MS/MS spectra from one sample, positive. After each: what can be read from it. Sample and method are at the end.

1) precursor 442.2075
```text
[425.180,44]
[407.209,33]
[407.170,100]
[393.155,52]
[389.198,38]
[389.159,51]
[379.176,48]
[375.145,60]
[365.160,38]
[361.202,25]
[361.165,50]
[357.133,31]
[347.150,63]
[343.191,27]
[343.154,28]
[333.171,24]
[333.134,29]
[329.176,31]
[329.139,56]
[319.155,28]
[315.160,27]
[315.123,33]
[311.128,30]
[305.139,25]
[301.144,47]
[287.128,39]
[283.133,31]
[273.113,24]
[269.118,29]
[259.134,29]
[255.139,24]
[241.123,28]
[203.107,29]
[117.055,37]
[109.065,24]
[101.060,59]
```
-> Likely formula C21H28O9 ([M+NH4]+, ion C21H32NO9+). Confidence 0.94. RT = 6.7 min.
Assigned peaks: m/z 101.060 C5H9O2+ | m/z 109.065 C7H9O+ | m/z 117.055 C5H9O3+ | m/z 203.107 C13H15O2+ | m/z 241.123 C16H17O2+ | m/z 259.134 C16H19O3+ loss of C5H13NO6 | m/z 283.133 C18H19O3+ loss of C3H13NO6 | m/z 301.144 C18H21O4+ loss of C3H11NO5 | m/z 305.139 C17H21O5+ loss of C4H11NO4 | m/z 311.128 C19H19O4+ loss of C2H13NO5 | m/z 315.123 C18H19O5+ loss of C3H13NO4 | m/z 315.160 C19H23O4+ loss of C2H9NO5 | m/z 319.155 C18H23O5+ loss of C3H9NO4 | m/z 329.139 C19H21O5+ loss of C2H11NO4 | m/z 329.176 C20H25O4+ loss of CH7NO5 | m/z 333.134 C18H21O6+ loss of C3H11NO3 | m/z 333.171 C19H25O5+ loss of C2H7NO4 | m/z 343.154 C20H23O5+ loss of CH9NO4 | m/z 347.150 C19H23O6+ loss of C2H9NO3 | m/z 357.133 C20H21O6+ loss of CH11NO3 | m/z 361.165 C20H25O6+ loss of CH7NO3 | m/z 365.160 C19H25O7+ loss of C2H7NO2 | m/z 375.145 C20H23O7+ loss of CH9NO2 | m/z 379.176 C20H27O7+ loss of CH5NO2 | m/z 389.159 C21H25O7+ loss of 2 H2O + NH3 | m/z 393.155 C20H25O8+ loss of CH7NO | m/z 407.170 C21H27O8+ loss of H2O + NH3 | m/z 425.180 C21H29O9+ loss of NH3

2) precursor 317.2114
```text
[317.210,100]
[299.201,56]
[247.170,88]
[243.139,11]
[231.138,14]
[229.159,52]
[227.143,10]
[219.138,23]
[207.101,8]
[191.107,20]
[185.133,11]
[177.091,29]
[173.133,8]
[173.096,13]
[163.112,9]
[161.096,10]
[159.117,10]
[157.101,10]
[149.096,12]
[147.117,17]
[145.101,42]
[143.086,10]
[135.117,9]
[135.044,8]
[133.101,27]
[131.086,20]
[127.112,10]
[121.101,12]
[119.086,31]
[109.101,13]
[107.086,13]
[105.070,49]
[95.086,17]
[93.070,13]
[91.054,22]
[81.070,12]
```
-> The ion is C20H29O3+. Confidence 1.00. RT = 6.7 min.
Assigned peaks: m/z 81.070 C6H9+ | m/z 91.054 C7H7+ | m/z 93.070 C7H9+ | m/z 95.086 C7H11+ | m/z 105.070 C8H9+ | m/z 107.086 C8H11+ | m/z 109.101 C8H13+ | m/z 119.086 C9H11+ loss of C11H18O3 | m/z 121.101 C9H13+ loss of C11H16O3 | m/z 127.112 C8H15O+ loss of C12H14O2 | m/z 131.086 C10H11+ loss of C10H18O3 | m/z 133.101 C10H13+ loss of C10H16O3 | m/z 135.044 C8H7O2+ loss of C12H22O | m/z 135.117 C10H15+ loss of C10H14O3 | m/z 143.086 C11H11+ loss of C9H18O3 | m/z 145.101 C11H13+ loss of C9H16O3 | m/z 147.117 C11H15+ loss of C9H14O3 | m/z 149.096 C10H13O+ loss of C10H16O2 | m/z 157.101 C12H13+ loss of C8H16O3 | m/z 159.117 C12H15+ loss of C8H14O3 | m/z 161.096 C11H13O+ loss of C9H16O2 | m/z 163.112 C11H15O+ loss of C9H14O2 | m/z 173.096 C12H13O+ loss of C8H16O2 | m/z 173.133 C13H17+ loss of C7H12O3 | m/z 177.091 C11H13O2+ loss of C9H16O | m/z 185.133 C14H17+ loss of C6H12O3 | m/z 191.107 C12H15O2+ loss of C8H14O | m/z 207.101 C12H15O3+ loss of C8H14 | m/z 219.138 C14H19O2+ loss of C6H10O | m/z 227.143 C16H19O+ loss of C4H10O2 | m/z 229.159 C16H21O+ loss of C4H8O2 | m/z 231.138 C15H19O2+ loss of C5H10O | m/z 243.139 C16H19O2+ loss of C4H10O | m/z 247.170 C16H23O2+ loss of C4H6O | m/z 299.201 C20H27O2+ loss of H2O | m/z 317.210 precursor

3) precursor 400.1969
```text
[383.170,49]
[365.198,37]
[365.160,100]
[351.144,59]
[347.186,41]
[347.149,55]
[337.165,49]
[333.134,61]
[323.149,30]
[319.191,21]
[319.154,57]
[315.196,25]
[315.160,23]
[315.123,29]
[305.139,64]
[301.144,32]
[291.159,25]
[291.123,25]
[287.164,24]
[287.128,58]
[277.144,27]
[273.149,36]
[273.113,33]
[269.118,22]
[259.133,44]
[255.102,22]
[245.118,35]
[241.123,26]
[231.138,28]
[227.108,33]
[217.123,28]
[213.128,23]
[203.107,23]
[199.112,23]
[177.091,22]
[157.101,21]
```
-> Likely formula C19H26O8 ([M+NH4]+, ion C19H30NO8+). Confidence 0.98. RT = 6.7 min.
Assigned peaks: m/z 157.101 C12H13+ | m/z 177.091 C11H13O2+ | m/z 199.112 C14H15O+ | m/z 203.107 C13H15O2+ loss of C6H15NO6 | m/z 213.128 C15H17O+ loss of C4H13NO7 | m/z 217.123 C14H17O2+ loss of C5H13NO6 | m/z 231.138 C15H19O2+ loss of C4H11NO6 | m/z 241.123 C16H17O2+ loss of C3H13NO6 | m/z 255.102 C16H15O3+ loss of C3H15NO5 | m/z 259.133 C16H19O3+ loss of C3H11NO5 | m/z 269.118 C17H17O3+ loss of C2H13NO5 | m/z 273.113 C16H17O4+ loss of C3H13NO4 | m/z 273.149 C17H21O3+ loss of C2H9NO5 | m/z 277.144 C16H21O4+ loss of C3H9NO4 | m/z 287.128 C17H19O4+ loss of C2H11NO4 | m/z 287.164 C18H23O3+ loss of CH7NO5 | m/z 291.123 C16H19O5+ loss of C3H11NO3 | m/z 291.159 C17H23O4+ loss of C2H7NO4 | m/z 301.144 C18H21O4+ loss of CH9NO4 | m/z 305.139 C17H21O5+ loss of C2H9NO3 | m/z 315.123 C18H19O5+ loss of CH11NO3 | m/z 319.154 C18H23O5+ loss of CH7NO3 | m/z 323.149 C17H23O6+ loss of C2H7NO2 | m/z 333.134 C18H21O6+ loss of CH9NO2 | m/z 337.165 C18H25O6+ loss of CH5NO2 | m/z 347.149 C19H23O6+ loss of 2 H2O + NH3 | m/z 351.144 C18H23O7+ loss of CH7NO | m/z 365.160 C19H25O7+ loss of H2O + NH3 | m/z 383.170 C19H27O8+ loss of NH3

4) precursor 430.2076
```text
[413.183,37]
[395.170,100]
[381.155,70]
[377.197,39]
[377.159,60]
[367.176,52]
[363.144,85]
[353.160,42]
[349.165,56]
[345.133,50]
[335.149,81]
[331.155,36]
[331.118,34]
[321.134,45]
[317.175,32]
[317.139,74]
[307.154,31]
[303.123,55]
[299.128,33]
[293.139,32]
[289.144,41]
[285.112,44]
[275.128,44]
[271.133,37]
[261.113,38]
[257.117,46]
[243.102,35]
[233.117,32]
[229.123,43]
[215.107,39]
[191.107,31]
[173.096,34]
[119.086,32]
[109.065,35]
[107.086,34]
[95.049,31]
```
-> Likely formula C20H28O9 ([M+NH4]+, ion C20H32NO9+). Confidence 0.96. RT = 6.8 min.
Assigned peaks: m/z 95.049 C6H7O+ | m/z 107.086 C8H11+ | m/z 109.065 C7H9O+ | m/z 119.086 C9H11+ | m/z 173.096 C12H13O+ | m/z 191.107 C12H15O2+ | m/z 215.107 C14H15O2+ | m/z 229.123 C15H17O2+ | m/z 233.117 C14H17O3+ loss of C6H15NO6 | m/z 271.133 C17H19O3+ loss of C3H13NO6 | m/z 285.112 C17H17O4+ loss of C3H15NO5 | m/z 289.144 C17H21O4+ loss of C3H11NO5 | m/z 293.139 C16H21O5+ loss of C4H11NO4 | m/z 299.128 C18H19O4+ loss of C2H13NO5 | m/z 303.123 C17H19O5+ loss of C3H13NO4 | m/z 307.154 C17H23O5+ loss of C3H9NO4 | m/z 317.139 C18H21O5+ loss of C2H11NO4 | m/z 317.175 C19H25O4+ loss of CH7NO5 | m/z 321.134 C17H21O6+ loss of C3H11NO3 | m/z 331.118 C18H19O6+ loss of C2H13NO3 | m/z 331.155 C19H23O5+ loss of CH9NO4 | m/z 335.149 C18H23O6+ loss of C2H9NO3 | m/z 345.133 C19H21O6+ loss of CH11NO3 | m/z 349.165 C19H25O6+ loss of CH7NO3 | m/z 353.160 C18H25O7+ loss of C2H7NO2 | m/z 363.144 C19H23O7+ loss of CH9NO2 | m/z 367.176 C19H27O7+ loss of CH5NO2 | m/z 377.159 C20H25O7+ loss of 2 H2O + NH3 | m/z 381.155 C19H25O8+ loss of CH7NO | m/z 395.170 C20H27O8+ loss of H2O + NH3 | m/z 413.183 C20H29O9+ loss of NH3

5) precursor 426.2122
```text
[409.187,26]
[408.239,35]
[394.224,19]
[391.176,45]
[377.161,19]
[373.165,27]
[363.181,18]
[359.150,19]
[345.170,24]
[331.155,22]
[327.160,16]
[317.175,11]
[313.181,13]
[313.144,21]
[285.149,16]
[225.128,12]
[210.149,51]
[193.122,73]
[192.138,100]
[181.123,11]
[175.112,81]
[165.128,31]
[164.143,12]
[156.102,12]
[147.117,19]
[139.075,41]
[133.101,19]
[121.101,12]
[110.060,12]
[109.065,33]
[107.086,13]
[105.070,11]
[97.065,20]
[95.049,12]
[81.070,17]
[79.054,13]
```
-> The ion is C21H32NO8+. Confidence 0.99. RT = 6.8 min.
Assigned peaks: m/z 79.054 C6H7+ | m/z 81.070 C6H9+ | m/z 95.049 C6H7O+ | m/z 97.065 C6H9O+ | m/z 105.070 C8H9+ | m/z 107.086 C8H11+ | m/z 109.065 C7H9O+ | m/z 121.101 C9H13+ | m/z 133.101 C10H13+ | m/z 139.075 C8H11O2+ | m/z 147.117 C11H15+ | m/z 156.102 C8H14NO2+ | m/z 164.143 C11H18N+ | m/z 165.128 C11H17O+ | m/z 175.112 C12H15O+ | m/z 181.123 C11H17O2+ | m/z 192.138 C12H18NO+ | m/z 193.122 C12H17O2+ | m/z 210.149 C12H20NO2+ | m/z 225.128 C16H17O+ | m/z 285.149 C18H21O3+ loss of C3H11NO5 | m/z 313.144 C19H21O4+ loss of C2H11NO4 | m/z 313.181 C20H25O3+ loss of CH7NO5 | m/z 317.175 C19H25O4+ loss of C2H7NO4 | m/z 327.160 C20H23O4+ loss of CH9NO4 | m/z 331.155 C19H23O5+ loss of C2H9NO3 | m/z 345.170 C20H25O5+ loss of CH7NO3 | m/z 359.150 C20H23O6+ loss of CH9NO2 | m/z 363.181 C20H27O6+ loss of CH5NO2 | m/z 373.165 C21H25O6+ loss of 2 H2O + NH3 | m/z 377.161 C20H25O7+ loss of CH7NO | m/z 391.176 C21H27O7+ loss of H2O + NH3 | m/z 409.187 C21H29O8+ loss of NH3

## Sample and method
Source given for the study: environmental samples
Acquired on: Q Exactive
Study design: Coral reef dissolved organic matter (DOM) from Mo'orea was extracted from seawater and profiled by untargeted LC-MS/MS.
Setting: coral reef, Mo'orea
Material: seawater DOM (PPL extract)
Method: Q Exactive LC-MS/MS, PPL extract
Title: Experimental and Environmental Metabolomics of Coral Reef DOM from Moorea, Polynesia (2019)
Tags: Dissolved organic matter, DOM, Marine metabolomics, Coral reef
